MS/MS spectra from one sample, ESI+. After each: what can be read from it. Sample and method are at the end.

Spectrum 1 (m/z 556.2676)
{"peak_list": [[496.2454, 100, "C26H39ClNO6+ loss of C2H4O2"], [98.0596, 59, "C5H8NO+"], [154.0858, 39, "C8H12NO2+"], [316.2271, 33, "C20H30NO2+"], [268.1543, 25, "C14H22NO4+"], [128.1065, 25, "C7H14NO+"], [180.1379, 23, "C11H18NO+"], [110.0960, 20, "C7H12N+"], [208.1328, 16, "C12H18NO2+"], [145.0046, 13, "C6H6ClO2+"]]}
Call: Ion C28H43ClNO8+, likely [M+H]+ of C28H42ClNO8; structure open. (p = 0.91). It comes off at 8.5 min.
Structure candidates for C28H42ClNO8 [M+H]+, most likely first: Spliceostatin F, CC(=O)OC(C)C=CC(=O)NC1CC(C)C(CC=C(C)C=CC2CC(O)(CCl)CC(CC(=O)O)O2)OC1C (18%); something else (82%)

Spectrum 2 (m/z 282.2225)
{"peak_list": [[91.0542, 100, "C7H7+"], [282.2234, 38, "precursor"], [134.0967, 33, "C9H12N+"], [57.0700, 3], [95.0856, 3], [198.2252, 2], [280.0725, 2], [116.9844, 2]]}
Call: Ion C20H28N+, likely [M+H]+ of C20H27N; structure open. (p = 0.97). It comes off at 8.5 min.

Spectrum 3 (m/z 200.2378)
{"peak_list": [[57.0699, 100, "C4H9+"], [200.2376, 74, "precursor"], [71.0855, 21, "C5H11+"], [85.1012, 6, "C6H13+"], [55.9344, 5], [128.9509, 2], [117.9596, 2], [55.0543, 2], [76.9330, 1]]}
Call: Ion formula C13H30N+; adduct and structure open. (p = 1.00). It comes off at 8.6 min.

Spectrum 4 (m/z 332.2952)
{"peak_list": [[91.0548, 100, "C7H7+"], [240.2344, 24], [332.2976, 24, "precursor"], [109.1021, 5, "C8H13+"], [197.1907, 4, "C13H25O+"], [254.8032, 3], [85.9277, 3]]}
Call: Ion formula C22H38NO+; adduct and structure open. (p = 1.00). It comes off at 8.6 min.

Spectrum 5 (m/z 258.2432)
{"peak_list": [[58.0651, 100, "C3H8N+"], [258.2441, 44, "precursor"], [57.0699, 37, "C4H9+"], [90.0550, 30, "C3H8NO2+"], [212.2382, 18, "C14H30N+ loss of CH2O2"], [71.0855, 8, "C5H11+"], [55.0545, 3], [85.1011, 3], [207.8752, 2], [60.0783, 2]]}
Call: Ion C15H32NO2+, likely [M+H]+ of C15H31NO2; structure open. (p = 0.96). It comes off at 8.7 min.
Structure candidates for C15H31NO2 [M+H]+, most likely first: N-Dodecylsarcosinate, CCCCCCCCCCCCN(C)CC(=O)O (33%); something else (67%)

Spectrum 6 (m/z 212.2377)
{"peak_list": [[58.0651, 100, "C3H8N+"], [70.0650, 42, "C4H8N+"], [212.2380, 36, "precursor"], [55.0542, 11, "C4H7+"], [69.0699, 10, "C5H9+"], [57.0697, 5, "C4H9+"], [83.0856, 5, "C6H11+"], [131.8910, 4], [86.0780, 4]]}
Call: Ion formula C14H30N+; adduct and structure open. (p = 1.00). It comes off at 8.8 min.

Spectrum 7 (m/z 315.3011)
{"peak_list": [[70.0646, 100, "C4H8N+"], [268.2641, 52, "C17H34NO+ loss of CH5NO"], [88.0752, 27, "C4H10NO+"], [58.0647, 24, "C3H8N+"], [297.2909, 13, "C18H37N2O+ loss of H2O"], [298.2750, 3], [87.0911, 3], [95.0850, 2], [71.0850, 2], [105.1017, 2]]}
Call: Ion C18H39N2O2+, likely [M+H]+ of C18H38N2O2; structure open. (p = 0.99). It comes off at 8.8 min.

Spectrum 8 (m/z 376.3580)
{"peak_list": [[91.0537, 100, "C7H7+"], [376.3588, 50, "precursor"], [284.2954, 35, "C18H38NO+ loss of C7H8"], [302.1870, 22], [241.2163, 18], [209.1284, 17], [293.1868, 14], [292.2028, 11], [218.1286, 5], [275.1757, 5]]}
Call: Ion formula C25H46NO+; adduct and structure open. (p = 1.00). It comes off at 8.9 min.
Structure candidates for C25H46NO [M]+, most likely first: benzyl-(2-hydroxyhexadecyl)-dimethylazanium, CCCCCCCCCCCCCCC(O)C[N+](C)(C)Cc1ccccc1 (12%); C[N+](C)(CCCCCCCCCCCCCCCCO)Cc1ccccc1 (in silico) (9%); something else (79%)

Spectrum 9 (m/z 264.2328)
{"peak_list": [[96.0443, 100, "C5H6NO+"], [264.2330, 47, "precursor"], [57.0698, 22, "C4H9+"], [71.0855, 5, "C5H11+"], [79.0279, 4]]}
Call: Ion formula C17H30NO+; adduct and structure open. (p = 0.99). It comes off at 8.9 min.
Structure candidates, most likely first: 1-dodecylpyridin-1-ium-3-ol, CCCCCCCCCCCC[n+]1cccc(O)c1 as [M]+ (48%); 2-dodecoxypyridine, CCCCCCCCCCCCOc1ccccn1 as [M+H]+ (12%); 1-dodecylpyridin-2-one, CCCCCCCCCCCCn1ccccc1=O as [M+H]+ (4%); 4-dodecoxypyridine, CCCCCCCCCCCCOc1ccncc1 as [M+H]+ (3%); something else (33%)

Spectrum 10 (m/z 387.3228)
{"peak_list": [[115.0866, 100, "C5H11N2O+"], [70.0651, 40, "C4H8N+"], [116.0707, 12, "C5H10NO2+"], [133.0973, 3, "C5H13N2O2+"], [141.0660, 3], [351.3016, 3, "C21H39N2O2+ loss of 2 H2O"], [97.0760, 2], [369.3130, 2], [158.0815, 2], [71.0490, 2]]}
Call: Formula C21H42N2O4, ion [M+H]+. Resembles 3-hydroxyhexadecanoyl ornithine (CCCCCCCCCCCCCC(O)CC(=O)NC(CCCN)C(=O)O) but not peak for peak; possibly an isomer. The spectrum does not place double bonds or branches. It comes off at 9.0 min.

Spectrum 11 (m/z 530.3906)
{"peak_list": [[89.0596, 100, "C4H9O2+"], [133.0859, 49, "C6H13O3+"], [71.0853, 14, "C5H11+"], [101.0598, 14, "C5H9O2+"], [177.1113, 9, "C8H17O4+"], [87.0440, 9, "C4H7O2+"], [117.0912, 7, "C6H13O2+"], [137.8374, 6], [317.9922, 6], [115.0727, 5]]}
Call: Ion C25H56NO10+, likely [M+NH4]+ of C25H52O10; structure open. Likely class: Glycerolipids. (p = 0.98). It comes off at 9.0 min.
Structure candidates for C25H52O10 [M+NH4]+, most likely first: CCCCCCCCOCC(O)COCCOCCOCCOCCOCCOCCOCCO (in silico) (6%); CCCCC(CC)COCC(O)COCCOCCOCCOCCOCCOCCOCCO (in silico) (4%); something else (90%)

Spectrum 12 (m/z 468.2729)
{"peak_list": [[327.2532, 100, "C19H35O4+"], [95.0852, 19, "C7H11+"], [81.0695, 13, "C6H9+"], [109.1008, 9, "C8H13+"], [67.0539, 8, "C5H7+"], [75.0437, 8, "C3H7O2+"], [69.0696, 6, "C5H9+"], [103.0386, 6, "C4H7O3+"], [83.0852, 6, "C6H11+"], [123.1165, 4, "C9H15+"]]}
Call: Ion formula C21H43NO8P+; adduct and structure open. (p = 1.00). It comes off at 9.0 min.

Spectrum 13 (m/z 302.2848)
{"peak_list": [[91.0541, 100, "C7H7+"], [58.0651, 37, "C3H8N+"], [210.2222, 22, "C14H28N+ loss of C7H8"], [302.2856, 22, "precursor"], [84.0806, 2], [113.8695, 2], [95.0855, 1]]}
Call: Ion formula C21H36N+; adduct and structure open. Likely class: Benzene and substituted derivatives. (p = 1.00). It comes off at 9.0 min.

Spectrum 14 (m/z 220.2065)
{"peak_list": [[220.2063, 100, "precursor"], [93.0571, 26, "C6H7N+•"], [94.0649, 16, "C6H8N+"], [106.0649, 9, "C7H8N+"], [107.0727, 2], [120.0807, 1, "C8H10N+"], [128.9507, 1], [134.0962, 1], [80.0492, 1], [55.9342, 1]]}
Call: Ion formula C15H26N+; adduct and structure open. (p = 1.00). It comes off at 9.1 min.

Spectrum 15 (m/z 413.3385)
{"peak_list": [[115.0866, 100, "C5H11N2O+"], [70.0651, 33, "C4H8N+"], [116.0708, 12, "C5H10NO2+"], [244.7810, 5], [72.9157, 4], [228.8169, 4], [147.1118, 4, "C6H15N2O2+"], [141.0655, 4, "C6H9N2O2+"], [84.1124, 4]]}
Call: Ion C23H45N2O4+, likely [M+H]+ of C23H44N2O4; structure open. (p = 0.94). It comes off at 9.1 min.

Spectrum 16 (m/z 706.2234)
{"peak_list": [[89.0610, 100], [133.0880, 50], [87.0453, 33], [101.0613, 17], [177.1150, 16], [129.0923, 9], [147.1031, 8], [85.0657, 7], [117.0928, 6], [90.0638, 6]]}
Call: Unknown. It comes off at 9.1 min.

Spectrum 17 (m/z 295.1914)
{"peak_list": [[133.0649, 100, "C9H9O+"], [85.0283, 63, "C4H5O2+"], [57.0698, 45, "C4H9+"], [101.0233, 35, "C4H5O3+"], [221.1180, 26, "C13H17O3+ loss of C4H10O"], [175.1122, 24, "C12H15O+"], [139.1119, 21, "C9H15O+"], [193.1228, 16, "C12H17O2+"], [133.1013, 15, "C10H13+"], [57.0334, 13, "C3H5O+"]]}
Call: Ion formula C17H27O4+; adduct and structure open. (p = 0.99). It comes off at 9.2 min.

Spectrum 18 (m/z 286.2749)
{"peak_list": [[58.0651, 100, "C3H8N+"], [286.2760, 17, "precursor"], [226.2543, 16], [60.0444, 13, "C2H6NO+"], [98.9616, 10], [115.9643, 7], [57.0698, 7, "C4H9+"], [234.9015, 5], [116.9717, 5], [118.9668, 5]]}
Call: Ion formula C17H36NO2+; adduct and structure open. (p = 0.98). It comes off at 9.2 min.
Structure candidates for C17H35NO2 [M+H]+, most likely first: 3-aminopropyl tetradecanoate, CCCCCCCCCCCCCC(=O)OCCCN (20%); something else (80%)

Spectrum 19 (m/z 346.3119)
{"peak_list": [[211.2057, 100, "C14H27O+"], [91.0542, 20, "C7H7+"], [71.0491, 18, "C4H7O+"], [95.0854, 16, "C7H11+"], [136.1121, 11, "C9H14N+"], [81.0698, 11, "C6H9+"], [346.3104, 10, "precursor"], [109.1011, 8, "C8H13+"], [67.0542, 7, "C5H7+"], [69.0698, 6, "C5H9+"]]}
Call: Ion C23H40NO+, likely [M]+ of C23H40NO; structure open. Likely class: Benzene and substituted derivatives. (p = 0.97). It comes off at 9.2 min.
Structure candidates for C23H40NO [M]+, most likely first: CCCCCCCCCCC(=O)CCC[N+](C)(C)Cc1ccccc1 (in silico) (17%); something else (83%)

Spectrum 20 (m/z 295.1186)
{"peak_list": [[133.0648, 100, "C9H9O+"], [85.0283, 15, "C4H5O2+"], [57.0698, 10, "C4H9+"], [97.0283, 8, "C5H5O2+"], [101.0232, 8, "C4H5O3+"], [221.1177, 6, "C13H17O3+ loss of C2H2O3"], [105.0697, 5, "C8H9+"], [107.0854, 5, "C8H11+"], [175.1124, 4, "C12H15O+"], [139.1120, 4, "C9H15O+"]]}
Call: Ion formula C15H19O6+; adduct and structure open. (p = 0.99). It comes off at 9.2 min.

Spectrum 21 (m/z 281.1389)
{"peak_list": [[107.0855, 100, "C8H11+"], [135.0805, 74, "C9H11O+"], [69.0334, 63, "C4H5O+"], [57.0334, 21, "C3H5O+"], [85.0283, 20, "C4H5O2+"], [83.0490, 19, "C5H7O+"], [61.0283, 18, "C2H5O2+"], [91.0540, 8, "C7H7+"], [111.0440, 8, "C6H7O2+"], [81.0334, 7, "C5H5O+"]]}
Call: Ion formula C15H21O5+; adduct and structure open. (p = 1.00). It comes off at 9.2 min.
Structure candidates for C15H22O6 [M+H-H2O]+, most likely first: Cc1ccc(C2OC(CO)C(O)C(C(O)CO)O2)cc1C (27%); Cc1ccc(C2OCC(O)C(C(O)C(O)CO)O2)cc1C (9%); Cc1ccc(C2OCC(O)C(C(O)C(O)CO)O2)c(C)c1 (7%); something else (57%)

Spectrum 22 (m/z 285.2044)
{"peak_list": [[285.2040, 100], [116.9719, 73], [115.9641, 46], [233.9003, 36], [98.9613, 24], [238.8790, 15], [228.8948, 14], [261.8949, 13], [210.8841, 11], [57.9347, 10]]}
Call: Not annotated. It comes off at 9.2 min.

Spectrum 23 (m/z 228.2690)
{"peak_list": [[228.2688, 100, "precursor"], [57.0697, 81, "C4H9+"], [71.0853, 20, "C5H11+"], [85.1009, 7, "C6H13+"], [55.0541, 2]]}
Call: Ion formula C15H34N+; adduct and structure open. (p = 1.00). It comes off at 9.2 min.

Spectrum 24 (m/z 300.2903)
{"peak_list": [[58.0648, 100, "C3H8N+"], [242.2743, 12], [59.0681, 12], [105.0692, 11, "C8H9+"], [240.2675, 3], [241.2710, 3], [113.8691, 2], [84.0804, 2], [134.0956, 2], [91.0535, 2]]}
Call: Ion formula C18H38NO2+; adduct and structure open. (p = 1.00). It comes off at 9.2 min.
Structure candidates, most likely first: acetyloxy-dimethyl-tetradecylazanium, CCCCCCCCCCCCCC[N+](C)(C)OC(C)=O as [M]+ (5%); 2-[dimethyl(tetradecyl)azaniumyl]acetate, CCCCCCCCCCCCCC[N+](C)(C)CC(=O)[O-] as [M+H]+ (5%); something else (90%)

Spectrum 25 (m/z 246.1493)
{"peak_list": [[246.1490, 100, "precursor"], [118.0648, 48, "C8H8N+"], [146.0962, 24, "C10H12N+"], [160.1119, 20, "C11H14N+ loss of C4H6O2"], [216.1020, 15, "C13H14NO2+ loss of C2H6"], [132.0803, 15, "C9H10N+"], [174.0547, 15, "C10H8NO2+ loss of C5H12"], [202.0861, 14, "C12H12NO2+ loss of C3H8"], [150.0547, 13, "C8H8NO2+ loss of C7H12"], [204.1020, 12, "C12H14NO2+ loss of C3H6"]]}
Call: Ion formula C15H20NO2+; adduct and structure open. (p = 1.00). It comes off at 9.2 min.

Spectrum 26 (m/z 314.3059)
{"peak_list": [[58.0648, 100, "C3H8N+"], [314.3055, 96, "precursor"], [118.0857, 23, "C5H12NO2+"], [71.0853, 9, "C5H11+"], [116.0703, 4], [65.0574, 3], [104.0345, 3], [74.0963, 3]]}
Call: Ion formula C19H40NO2+; adduct and structure open. (p = 0.99). It comes off at 9.2 min.
Structure candidates, most likely first: 3-aminopropyl hexadecanoate, CCCCCCCCCCCCCCCC(=O)OCCCN as [M+H]+ (26%); tetradecyl 3-(dimethylamino)propanoate, CCCCCCCCCCCCCCOC(=O)CCN(C)C as [M+H]+ (6%); (2-methoxy-2-oxoethyl)-dimethyl-tetradecylazanium, CCCCCCCCCCCCCC[N+](C)(C)CC(=O)OC as [M]+ (4%); something else (64%)

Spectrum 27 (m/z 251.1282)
{"peak_list": [[57.0697, 100, "C4H9+"], [81.0696, 29, "C6H9+"], [177.1276, 21, "C12H17O+ loss of C2H2O3"], [97.0646, 17, "C6H9O+"], [69.0697, 13, "C5H9+"], [68.9969, 10, "C3HO2+"], [149.0597, 9, "C9H9O2+"], [159.1170, 7, "C12H15+ loss of C2H4O4"], [195.0654, 7, "C10H11O4+ loss of C4H8"], [135.0441, 5, "C8H7O2+"]]}
Call: Ion C14H19O4+, likely [M+H]+ of C14H18O4; structure open. (p = 0.99). It comes off at 9.3 min.
Structure candidates for C14H18O4 [M+H]+, most likely first: 3,6-ditert-butylfuro[3,2-b]furan-2,5-dione, CC(C)(C)C1=C2OC(=O)C(C(C)(C)C)=C2OC1=O (10%); 1,4-ditert-butylfuro[3,4-c]furan-3,6-dione, CC(C)(C)C1=C2C(=O)OC(C(C)(C)C)=C2C(=O)O1 (7%); C=CC1(C)COC(=O)C12OC(C(C)CC)=CC2=O (6%); something else (77%)

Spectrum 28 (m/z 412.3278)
{"peak_list": [[89.0594, 100, "C4H9O2+"], [133.0858, 42, "C6H13O3+"], [283.1759, 20, "C12H27O7+"], [71.0853, 16, "C5H11+"], [177.1122, 9, "C8H17O4+"], [195.1226, 3], [239.1494, 3], [87.0438, 3], [395.3017, 2], [69.0697, 2]]}
Call: Ion C20H46NO7+, likely [M+NH4]+ of C20H42O7; structure open. Likely class: Organooxygen compounds. (p = 0.98). It comes off at 9.3 min.
Structure candidates for C20H42O7 [M+NH4]+, most likely first: CCCCCCCCOCCOCCOCCOCCOCCOCCO (47%); CCCCC(CC)COCCOCCOCCOCCOCCOCCO (4%); something else (49%)

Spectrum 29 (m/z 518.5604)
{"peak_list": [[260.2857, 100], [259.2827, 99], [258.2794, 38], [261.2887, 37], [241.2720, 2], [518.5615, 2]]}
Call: No confident match or formula. It comes off at 9.3 min.

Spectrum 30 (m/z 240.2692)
{"peak_list": [[58.0649, 100, "C3H8N+"], [240.2689, 44, "precursor"], [70.0649, 14, "C4H8N+"], [55.0541, 7, "C4H7+"], [57.0697, 4, "C4H9+"], [72.0805, 4], [69.0696, 3], [83.0853, 2], [84.0805, 2], [126.1278, 1]]}
Call: Ion formula C16H34N+; adduct and structure open. (p = 1.00). It comes off at 9.3 min.

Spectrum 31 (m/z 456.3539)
{"peak_list": [[89.0597, 100, "C4H9O2+"], [133.0861, 46, "C6H13O3+"], [71.0855, 19, "C5H11+"], [327.2032, 10], [177.1128, 10, "C8H17O4+"], [87.0440, 5, "C4H7O2+"], [115.9643, 4], [439.3285, 4], [117.0912, 3], [239.1499, 3]]}
Call: Ion C22H50NO8+, likely [M+NH4]+ of C22H46O8; structure open. Likely class: Organooxygen compounds. (p = 1.00). It comes off at 9.3 min.
Structure candidates for C22H46O8 [M+NH4]+, most likely first: CCCCCCCCOCCOCCOCCOCCOCCOCCOCCO (47%); CCCCC(CC)COCCOCCOCCOCCOCCOCCOCCO (9%); something else (44%)

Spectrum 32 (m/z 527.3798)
{"peak_list": [[89.0596, 100, "C4H9O2+"], [133.0860, 52, "C6H13O3+"], [328.2057, 14], [327.2031, 12], [71.0853, 10, "C5H11+"], [177.1124, 7, "C8H17O4+"], [134.0892, 7], [90.0630, 6], [87.0439, 4, "C4H7O2+"], [416.2136, 3]]}
Call: Ion C26H55O10+, likely [M+H]+ of C26H54O10; structure open. (p = 0.97). It comes off at 9.3 min.
Structure candidates for C26H54O10 [M+H]+, most likely first: CCCCCCCCOCCOCCOCCOCCOCCOCCOCCOCCOCCO (36%); something else (64%)

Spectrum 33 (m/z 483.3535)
{"peak_list": [[89.0596, 100, "C4H9O2+"], [133.0861, 40, "C6H13O3+"], [284.1806, 14], [283.1763, 12], [71.0855, 11, "C5H11+"], [134.0898, 7], [87.0440, 5, "C4H7O2+"], [177.1123, 4, "C8H17O4+"], [183.1751, 4], [443.0215, 4]]}
Call: Ion C24H51O9+, likely [M+H]+ of C24H50O9; structure open. (p = 0.98). It comes off at 9.4 min.
Structure candidates for C24H50O9 [M+H]+, most likely first: CCCCCCCCOCCOCCOCCOCCOCCOCCOCCOCCO (30%); something else (70%)

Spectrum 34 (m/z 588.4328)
{"peak_list": [[89.0595, 100, "C4H9O2+"], [133.0859, 54, "C6H13O3+"], [177.1123, 13, "C8H17O4+"], [87.0438, 8, "C4H7O2+"], [117.0909, 5, "C6H13O2+"], [459.2816, 5], [221.1388, 4, "C10H21O5+"], [571.4083, 3], [245.2118, 3], [131.0701, 2]]}
Call: Ion C28H62NO11+, likely [M+NH4]+ of C28H58O11; structure open. Likely class: Organooxygen compounds. (p = 0.97). It comes off at 9.4 min.
Structure candidates for C28H58O11 [M+NH4]+, most likely first: CCCCCCCCOCCOCCOCCOCCOCCOCCOCCOCCOCCOCCO (35%); CCCCC(CC)COCCOCCOCCOCCOCCOCCOCCOCCOCCOCCO (7%); something else (58%)

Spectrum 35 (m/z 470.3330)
{"peak_list": [[103.0389, 100, "C4H7O3+"], [89.0597, 60, "C4H9O2+"], [133.0860, 33, "C6H13O3+"], [87.0440, 26, "C4H7O2+"], [71.0855, 21, "C5H11+"], [341.1824, 15], [103.0752, 14, "C5H11O2+"], [147.0656, 10, "C6H11O4+"], [131.0706, 8, "C6H11O3+"], [175.0972, 7, "C8H15O4+"]]}
Call: Ion C22H48NO9+, likely [M+NH4]+ of C22H44O9; structure open. (p = 0.99). It comes off at 9.4 min.

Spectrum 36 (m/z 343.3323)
{"peak_list": [[70.0648, 100, "C4H8N+"], [296.2951, 55, "C19H38NO+ loss of CH5NO"], [88.0754, 27, "C4H10NO+"], [325.3215, 16, "C20H41N2O+ loss of H2O"], [326.3056, 4], [87.0914, 3], [343.3321, 3, "precursor"], [105.1019, 2], [71.0853, 2], [95.0852, 2]]}
Call: Ion C20H43N2O2+, likely [M+H]+ of C20H42N2O2; structure open. (p = 0.89). It comes off at 9.4 min.

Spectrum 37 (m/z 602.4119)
{"peak_list": [[103.0389, 100, "C4H7O3+"], [89.0596, 54, "C4H9O2+"], [133.0860, 23, "C6H13O3+"], [87.0440, 20, "C4H7O2+"], [103.0753, 9, "C5H11O2+"], [177.1124, 8, "C8H17O4+"], [131.0705, 6, "C6H11O3+"], [147.0655, 6, "C6H11O4+"], [473.2609, 5], [191.0919, 4]]}
Call: Ion C28H60NO12+, likely [M+NH4]+ of C28H56O12; structure open. Likely class: Carboxylic acids and derivatives. (p = 0.99). It comes off at 9.4 min.
Structure candidates for C28H56O12 [M+NH4]+, most likely first: CCCCCCCCOCCOCCOCCOCCOCCOCCOCCOCCOCCOCC(=O)O (43%); CCCCOCCOCCOCCOCCOCCOCCOCCOCCOCCOCC(=O)OC(C)(C)C (8%); something else (49%)

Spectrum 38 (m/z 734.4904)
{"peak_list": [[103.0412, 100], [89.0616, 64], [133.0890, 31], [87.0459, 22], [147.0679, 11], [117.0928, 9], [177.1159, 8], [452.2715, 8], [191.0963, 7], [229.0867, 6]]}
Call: No annotation. It comes off at 9.4 min.

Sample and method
Sample origin: Burkholderia
Acquired on: Orbitrap ID-X
Preparation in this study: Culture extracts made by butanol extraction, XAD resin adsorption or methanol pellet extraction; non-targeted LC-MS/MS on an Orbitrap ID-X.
Run details: method: Orbitrap ID-X LC-MS/MS; genotype: empty vector control; extract: butanol
Project: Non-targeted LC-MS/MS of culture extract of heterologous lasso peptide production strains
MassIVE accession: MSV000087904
